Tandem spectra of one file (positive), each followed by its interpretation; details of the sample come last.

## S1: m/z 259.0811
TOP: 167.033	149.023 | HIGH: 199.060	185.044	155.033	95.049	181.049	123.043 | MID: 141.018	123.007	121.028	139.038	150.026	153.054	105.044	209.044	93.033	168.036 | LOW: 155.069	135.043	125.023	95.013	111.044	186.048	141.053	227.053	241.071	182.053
Ion formula C11H15O7+; adduct and structure open. Estimated probability 1.00. tR 226 s.
Peaks: 93.033 C6H5O+; 95.049 C6H7O+; 121.028 C7H5O2+; 123.043 C7H7O2+; 125.023 C6H5O3+; 135.043 C8H7O2+; 139.038 C7H7O3+; 141.018 C6H5O4+; 149.023 C8H5O3+; 153.054 C8H9O3+; 155.033 C7H7O4+; 155.069 C8H11O3+; 167.033 C8H7O4+; 181.049 C9H9O4+; 185.044 C8H9O5+; 199.060 C9H11O5+; 209.044 C10H9O5+

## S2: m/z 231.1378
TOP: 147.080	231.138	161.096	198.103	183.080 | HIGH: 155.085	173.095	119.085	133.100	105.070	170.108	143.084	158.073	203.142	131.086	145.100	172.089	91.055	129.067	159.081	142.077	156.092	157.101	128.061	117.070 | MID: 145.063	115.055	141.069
Ion formula C15H19O2+; adduct and structure open. Estimated probability 1.00. tR 341 s.
Peaks: 91.055 C7H7+; 105.070 C8H9+; 115.055 C9H7+; 117.070 C9H9+; 119.085 C9H11+; 128.061 C10H8+•; 131.086 C10H11+; 133.100 C10H13+; 141.069 C11H9+; 142.077 C11H10+•; 145.063 C10H9O+; 145.100 C11H13+; 147.080 C10H11O+; 155.085 C12H11+; 156.092 C12H12+•; 157.101 C12H13+; 161.096 C11H13O+; 170.108 C13H14+•; 173.095 C12H13O+; 183.080 C13H11O+; 198.103 C14H14O+•; 203.142 C14H19O+; 231.138 C15H19O2+ (precursor)

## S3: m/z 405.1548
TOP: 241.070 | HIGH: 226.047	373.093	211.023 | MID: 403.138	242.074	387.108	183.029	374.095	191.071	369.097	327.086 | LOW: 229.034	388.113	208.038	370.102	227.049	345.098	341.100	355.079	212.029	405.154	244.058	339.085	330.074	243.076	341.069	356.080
Likely formula C21H24O8 ([M+H]+, ion C21H25O8+). Estimated probability 0.97. tR 342 s.
Peaks: 183.029 C8H7O5+; 211.023 C9H7O6+; 226.047 C10H10O6+•; 229.034 C9H9O7+; 241.070 C11H13O6+; 327.086 C18H15O6+; 405.154 C21H25O8+ (precursor)
Chance of each structure for C21H24O8 [M+H]+: Citromitin, COc1ccc(C2CC(=O)c3c(OC)c(OC)c(OC)c(OC)c3O2)cc1OC (0.23); COc1c(C)cc(C2CC(=O)c3c(OC)c(OC)c(OC)c(OC)c3O2)cc1O (0.05); COc1ccc(C=CC(=O)c2c(O)c(OC)c(OC)c(OC)c2OC)cc1OC (0.05); not listed (0.67)

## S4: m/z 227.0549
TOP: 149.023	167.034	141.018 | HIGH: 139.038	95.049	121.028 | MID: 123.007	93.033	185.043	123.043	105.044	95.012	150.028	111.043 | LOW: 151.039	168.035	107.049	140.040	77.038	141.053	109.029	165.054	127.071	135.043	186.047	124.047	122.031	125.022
Likely formula C10H10O6 ([M+H]+, ion C10H11O6+). Estimated probability 0.94. tR 225 s.
Peaks: 93.033 C6H5O+; 95.012 C5H3O2+; 95.049 C6H7O+; 111.043 C6H7O2+; 121.028 C7H5O2+; 123.043 C7H7O2+; 139.038 C7H7O3+; 141.018 C6H5O4+; 149.023 C8H5O3+; 151.039 C8H7O3+; 167.034 C8H7O4+; 185.043 C8H9O5+
Chance of each structure for C10H10O6 [M+H]+: CC(=O)OC12CCC(O1)C1C(=O)OC(=O)C12 (0.15); COC(=O)C12C(=O)OC(=O)C1C1CCC2O1 (0.09); not listed (0.76)

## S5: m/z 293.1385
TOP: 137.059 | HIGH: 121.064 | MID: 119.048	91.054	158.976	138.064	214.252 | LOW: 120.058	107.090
Ion formula C16H21O5+; adduct and structure open. Estimated probability 0.94. tR 299 s.
Peaks: 91.054 C7H7+; 119.048 C8H7O+; 121.064 C8H9O+; 137.059 C8H9O2+

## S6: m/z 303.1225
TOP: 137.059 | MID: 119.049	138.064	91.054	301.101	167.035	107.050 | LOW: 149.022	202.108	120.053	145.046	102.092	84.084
Ion formula C17H19O5+; adduct and structure open. Estimated probability 0.95. tR 258 s.
Peaks: 91.054 C7H7+; 107.050 C7H7O+; 119.049 C8H7O+; 137.059 C8H9O2+

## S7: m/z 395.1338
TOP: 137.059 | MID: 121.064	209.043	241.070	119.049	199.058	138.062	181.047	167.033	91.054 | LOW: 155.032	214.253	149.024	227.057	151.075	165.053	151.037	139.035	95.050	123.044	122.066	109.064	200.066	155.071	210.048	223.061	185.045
Likely formula C19H22O9 ([M+H]+, ion C19H23O9+). Class: Phenols. Estimated probability 0.96. tR 278 s.
Peaks: 91.054 C7H7+; 119.049 C8H7O+; 121.064 C8H9O+; 137.059 C8H9O2+; 167.033 C8H7O4+; 209.043 C10H9O5+; 241.070 C11H13O6+

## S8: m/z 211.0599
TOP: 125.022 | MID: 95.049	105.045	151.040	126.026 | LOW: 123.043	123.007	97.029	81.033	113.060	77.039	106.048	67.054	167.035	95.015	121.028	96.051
Ion formula C10H11O5+; adduct and structure open. Estimated probability 1.00. tR 233 s.
Peaks: 95.049 C6H7O+; 123.043 C7H7O2+; 125.022 C6H5O3+

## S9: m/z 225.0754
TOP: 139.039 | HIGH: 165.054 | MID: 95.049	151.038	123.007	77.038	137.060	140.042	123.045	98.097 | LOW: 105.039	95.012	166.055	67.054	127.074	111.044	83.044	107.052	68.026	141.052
Ion formula C11H13O5+; adduct and structure open. Estimated probability 1.00. tR 307 s.
Peaks: 77.038 C6H5+; 95.012 C5H3O2+; 95.049 C6H7O+; 137.060 C8H9O2+; 139.039 C7H7O3+; 151.038 C8H7O3+; 165.054 C9H9O3+
Chance of each structure for C11H14O6 [M+H-H2O]+: Elenolic acid, COC(=O)C1=COC(C)C(C=O)C1CC(=O)O (0.34); COC(=O)C1=COC(O)C2C(C)OC(=O)CC12 (0.03); not listed (0.63)

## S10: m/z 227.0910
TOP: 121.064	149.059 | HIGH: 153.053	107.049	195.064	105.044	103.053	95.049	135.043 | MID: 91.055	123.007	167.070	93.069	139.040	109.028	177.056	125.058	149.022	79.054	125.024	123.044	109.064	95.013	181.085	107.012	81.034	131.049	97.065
Likely formula C11H14O5 ([M+H]+, ion C11H15O5+). Estimated probability 0.98. tR 243 s.
Peaks: 79.054 C6H7+; 81.034 C5H5O+; 91.055 C7H7+; 93.069 C7H9+; 95.013 C5H3O2+; 95.049 C6H7O+; 97.065 C6H9O+; 103.053 C8H7+; 107.049 C7H7O+; 109.028 C6H5O2+; 109.064 C7H9O+; 121.064 C8H9O+; 123.044 C7H7O2+; 125.024 C6H5O3+; 125.058 C7H9O2+; 131.049 C9H7O+; 135.043 C8H7O2+; 149.022 C8H5O3+; 149.059 C9H9O2+; 153.053 C8H9O3+; 167.070 C9H11O3+; 181.085 C10H13O3+; 195.064 C10H11O4+

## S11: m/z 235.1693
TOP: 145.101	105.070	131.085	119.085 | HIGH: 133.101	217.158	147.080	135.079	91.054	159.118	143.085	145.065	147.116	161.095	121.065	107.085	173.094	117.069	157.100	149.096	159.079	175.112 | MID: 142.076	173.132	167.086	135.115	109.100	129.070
Ion formula C15H23O2+; adduct and structure open. Estimated probability 1.00. tR 317 s.
Peaks: 91.054 C7H7+; 105.070 C8H9+; 107.085 C8H11+; 117.069 C9H9+; 119.085 C9H11+; 121.065 C8H9O+; 131.085 C10H11+; 133.101 C10H13+; 135.079 C9H11O+; 145.101 C11H13+; 147.080 C10H11O+; 147.116 C11H15+; 149.096 C10H13O+; 157.100 C12H13+; 161.095 C11H13O+; 173.132 C13H17+; 217.158 C15H21O+

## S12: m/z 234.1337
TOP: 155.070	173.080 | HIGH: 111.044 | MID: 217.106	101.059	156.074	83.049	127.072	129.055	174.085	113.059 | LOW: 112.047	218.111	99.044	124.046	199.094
Ion formula C10H20NO5+; adduct and structure open. Estimated probability 1.00. tR 209 s.
Peaks: 83.049 C5H7O+; 101.059 C5H9O2+; 111.044 C6H7O2+; 113.059 C6H9O2+; 129.055 C6H9O3+; 155.070 C8H11O3+; 173.080 C8H13O4+; 217.106 C10H17O5+

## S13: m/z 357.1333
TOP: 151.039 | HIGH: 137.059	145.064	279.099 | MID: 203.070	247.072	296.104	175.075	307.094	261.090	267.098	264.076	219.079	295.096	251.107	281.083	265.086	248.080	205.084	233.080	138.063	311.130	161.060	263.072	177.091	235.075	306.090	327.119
Ion formula C20H21O6+; adduct and structure open. Estimated probability 1.00. tR 285 s.
Peaks: 137.059 C8H9O2+; 145.064 C10H9O+; 151.039 C8H7O3+; 161.060 C10H9O2+; 175.075 C11H11O2+; 177.091 C11H13O2+; 203.070 C12H11O3+; 205.084 C12H13O3+; 219.079 C16H11O+; 233.080 C13H13O4+; 235.075 C16H11O2+; 251.107 C17H15O2+; 261.090 C18H13O2+; 264.076 C17H12O3+•; 265.086 C17H13O3+; 295.096 C18H15O4+; 296.104 C18H16O4+•
Chance of each structure: Pluviatilol, COc1cc(C2OCC3C(c4ccc5c(c4)OCO5)OCC23)ccc1O as [M+H]+ (0.30); 6-hydroxypinoresinol, COc1cc(C2OCC3C2COC3(O)c2ccc(O)c(OC)c2)ccc1O as [M+H-H2O]+ (0.10); COc1cc(C2OCC3(OC3c3ccc(O)c(OC)c3)C2CO)ccc1O as [M+H-H2O]+ (0.04); not listed (0.56)

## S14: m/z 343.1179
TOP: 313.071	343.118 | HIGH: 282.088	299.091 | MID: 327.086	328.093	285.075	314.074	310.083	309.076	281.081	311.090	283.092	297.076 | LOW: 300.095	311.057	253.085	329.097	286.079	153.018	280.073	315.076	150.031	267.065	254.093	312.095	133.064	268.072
Putatively Scutellarein tetramethyl ether (C19H18O6, [M+H]+): COc1ccc(-c2cc(=O)c3c(OC)c(OC)c(OC)cc3o2)cc1 Stereochemistry is not determined. Belongs to Flavonoids. tR 347 s.
Peaks: 133.064 C9H9O+; 153.018 C7H5O4+; 253.085 C16H13O3+; 267.065 C16H11O4+; 281.081 C17H13O4+; 282.088 C17H14O4+•; 285.075 C16H13O5+; 297.076 C17H13O5+; 299.091 C17H15O5+; 309.076 C18H13O5+; 310.083 C18H14O5+•; 311.090 C18H15O5+; 313.071 C17H13O6+; 327.086 C18H15O6+; 328.093 C18H16O6+•; 343.118 C19H19O6+ (precursor)

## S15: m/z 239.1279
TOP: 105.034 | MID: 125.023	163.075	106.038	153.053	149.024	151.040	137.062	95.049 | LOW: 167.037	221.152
Likely formula C13H18O4 ([M+H]+, ion C13H19O4+). Class: Benzene and substituted derivatives. Estimated probability 0.96. tR 309 s.
Peaks: 95.049 C6H7O+; 105.034 C7H5O+; 125.023 C6H5O3+; 153.053 C8H9O3+; 163.075 C10H11O2+
Chance of each structure for C13H18O4 [M+H]+: 1-(2-hydroxypropoxy)propan-2-yl benzoate, CC(O)COCC(C)OC(=O)c1ccccc1 (0.12); 3-(3-hydroxypropoxy)propyl benzoate, O=C(OCCCOCCCO)c1ccccc1 (0.09); 2-(2-hydroxypropoxy)propyl benzoate, CC(O)COC(C)COC(=O)c1ccccc1 (0.08); 1-(1-hydroxypropan-2-yloxy)propan-2-yl benzoate, CC(CO)OCC(C)OC(=O)c1ccccc1 (0.05); 2-(1-hydroxypropan-2-yloxy)propyl benzoate, CC(CO)OC(C)COC(=O)c1ccccc1 (0.04); not listed (0.62)

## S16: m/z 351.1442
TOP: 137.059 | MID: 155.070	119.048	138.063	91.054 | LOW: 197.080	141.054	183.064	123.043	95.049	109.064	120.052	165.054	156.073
Likely formula C18H22O7 ([M+H]+, ion C18H23O7+). Class: Phenols. Estimated probability 0.87. tR 326 s.
Peaks: 91.054 C7H7+; 119.048 C8H7O+; 137.059 C8H9O2+; 155.070 C8H11O3+; 197.080 C10H13O4+

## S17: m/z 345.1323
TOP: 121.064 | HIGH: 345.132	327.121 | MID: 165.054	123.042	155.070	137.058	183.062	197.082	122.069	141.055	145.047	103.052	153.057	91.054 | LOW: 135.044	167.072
Ion formula C19H21O6+; adduct and structure open. Estimated probability 1.00. tR 281 s.
Peaks: 91.054 C7H7+; 121.064 C8H9O+; 135.044 C8H7O2+; 141.055 C7H9O3+; 155.070 C8H11O3+; 165.054 C9H9O3+; 327.121 C19H19O5+; 345.132 C19H21O6+ (precursor)
Chance of each structure for C19H22O7 [M+H-H2O]+: C=CC1C(O)OC=C(C(=O)OC)C1CC(=O)OCCc1ccc(O)cc1 (0.30); COC(=O)C1=COC(C)C(C=O)C1CC(=O)OCCc1ccc(O)cc1 (0.07); COC(=O)CC1C(C(=O)OCCc2ccc(O)cc2)=COC(C)C1C=O (0.04); not listed (0.59)

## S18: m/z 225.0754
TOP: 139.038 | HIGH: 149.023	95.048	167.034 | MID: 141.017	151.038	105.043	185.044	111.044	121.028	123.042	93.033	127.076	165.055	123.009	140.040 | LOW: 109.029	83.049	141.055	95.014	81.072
Ion formula C11H13O5+; adduct and structure open. Estimated probability 1.00. tR 224 s.
Peaks: 93.033 C6H5O+; 95.048 C6H7O+; 109.029 C6H5O2+; 111.044 C6H7O2+; 121.028 C7H5O2+; 127.076 C7H11O2+; 139.038 C7H7O3+; 141.017 C6H5O4+; 149.023 C8H5O3+; 151.038 C8H7O3+; 167.034 C8H7O4+; 185.044 C8H9O5+
Chance of each structure for C11H14O6 [M+H-H2O]+: Elenolic acid, COC(=O)C1=COC(C)C(C=O)C1CC(=O)O (0.25); COC(=O)C1=COC(O)C2C(C)OC(=O)CC12 (0.03); not listed (0.72)

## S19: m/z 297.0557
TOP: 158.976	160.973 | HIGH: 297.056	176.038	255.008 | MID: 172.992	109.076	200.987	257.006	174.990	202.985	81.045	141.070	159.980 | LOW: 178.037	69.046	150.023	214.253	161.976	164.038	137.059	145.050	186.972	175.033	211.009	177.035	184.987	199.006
imazalil, C=CCOC(Cn1ccnc1)c1ccc(Cl)cc1Cl; C14H14Cl2N2O, [M+H]+. No standard was run. Class: Benzene and substituted derivatives. Estimated probability 1.00. tR 297 s.
Peaks: 81.045 C4H5N2+; 109.076 C6H9N2+; 141.070 C11H9+; 158.976 C7H5Cl2+; 172.992 C8H7Cl2+; 176.038 C11H9Cl+•; 255.008 C11H9Cl2N2O+; 297.056 C14H15Cl2N2O+ (precursor)
Chance of each structure for C14H14Cl2N2O [M+H]+: imazalil, C=CCOC(Cn1ccnc1)c1ccc(Cl)cc1Cl (1.00); not listed (0.00)

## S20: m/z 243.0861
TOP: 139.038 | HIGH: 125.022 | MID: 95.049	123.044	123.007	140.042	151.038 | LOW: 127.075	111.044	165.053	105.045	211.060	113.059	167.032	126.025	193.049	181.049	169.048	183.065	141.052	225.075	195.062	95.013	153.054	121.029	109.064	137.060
Likely formula C11H14O6 ([M+H]+, ion C11H15O6+). Estimated probability 0.98. tR 232 s.
Peaks: 95.049 C6H7O+; 123.044 C7H7O2+; 125.022 C6H5O3+; 127.075 C7H11O2+; 139.038 C7H7O3+; 151.038 C8H7O3+
Chance of each structure for C11H14O6 [M+H]+: Elenolic acid, COC(=O)C1=COC(C)C(C=O)C1CC(=O)O (0.18); COC(=O)C1=COC(O)C2C(C)OC(=O)CC12 (0.10); not listed (0.72)

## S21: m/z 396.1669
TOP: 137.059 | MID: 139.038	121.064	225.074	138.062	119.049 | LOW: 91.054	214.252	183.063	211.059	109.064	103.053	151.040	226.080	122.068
Likely formula C19H22O8 ([M+NH4]+, ion C19H26NO8+). Class: Phenols. Estimated probability 0.99. tR 301 s.
Peaks: 91.054 C7H7+; 119.049 C8H7O+; 121.064 C8H9O+; 137.059 C8H9O2+; 139.038 C7H7O3+; 225.074 C11H13O5+
Chance of each structure for C19H22O8 [M+NH4]+: Oleuropein aglycone, CC=C1C(O)OC=C(C(=O)OC)C1CC(=O)OCCc1ccc(O)c(O)c1 (0.29); 2-(3,4-Dihydroxyphenylethyl)-6-epi-elenaiate, COC(=O)C1=COC(C)C(C=O)C1CC(=O)OCCc1ccc(O)c(O)c1 (0.20); COC(=O)CC1C(C(=O)OCCc2ccc(O)c(O)c2)=COC(C)C1C=O (0.03); oleuropein (aldehyde form), CC(=O)OC1=COC(C)C(C=O)C1CC(=O)OCCc1ccc(O)c(O)c1 (0.03); not listed (0.45)

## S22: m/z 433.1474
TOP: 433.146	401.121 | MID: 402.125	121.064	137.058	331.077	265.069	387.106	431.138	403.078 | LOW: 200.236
Likely formula C20H26O9 ([M+Na]+, ion C20H26NaO9+). Estimated probability 0.95. tR 298 s.
Peaks: 121.064 C8H9O+; 137.058 C8H9O2+; 265.069 C13H13O6+; 331.077 C15H16NaO7+; 401.121 C19H22NaO8+; 433.146 C20H26NaO9+ (precursor)
Chance of each structure for C20H26O9 [M+Na]+: COC(=O)C1=COC(C)C(C(O)OC)C1CC(=O)OCCc1ccc(O)c(O)c1 (0.21); not listed (0.79)

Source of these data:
Source given for the study: food metagenome
Instrument: maXis
Sample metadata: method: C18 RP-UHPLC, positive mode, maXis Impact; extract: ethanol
Title: GFOP - Food - Plate8 normalLQ
Accession: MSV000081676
